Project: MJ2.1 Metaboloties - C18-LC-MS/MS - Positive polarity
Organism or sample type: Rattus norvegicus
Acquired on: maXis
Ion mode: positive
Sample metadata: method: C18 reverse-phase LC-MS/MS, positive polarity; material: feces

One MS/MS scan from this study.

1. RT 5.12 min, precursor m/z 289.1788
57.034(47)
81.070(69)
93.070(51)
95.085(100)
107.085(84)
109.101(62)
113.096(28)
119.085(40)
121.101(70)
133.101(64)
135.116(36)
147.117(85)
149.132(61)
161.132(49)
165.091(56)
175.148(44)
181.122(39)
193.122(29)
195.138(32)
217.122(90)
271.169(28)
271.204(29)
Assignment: Composition C18H25O3+; not identified further.
Peaks:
- 57.034 C3H5O+
- 81.070 C6H9+
- 93.070 C7H9+
- 95.085 C7H11+
- 107.085 C8H11+
- 109.101 C8H13+
- 113.096 C7H13O+
- 119.085 C9H11+
- 121.101 C9H13+
- 133.101 C10H13+
- 135.116 C10H15+
- 147.117 C11H15+
- 149.132 C11H17+
- 161.132 C12H17+
- 165.091 C10H13O2+
- 175.148 C13H19+
- 181.122 C11H17O2+
- 193.122 C12H17O2+
- 195.138 C12H19O2+
- 217.122 C14H17O2+
- 271.169 C18H23O2+
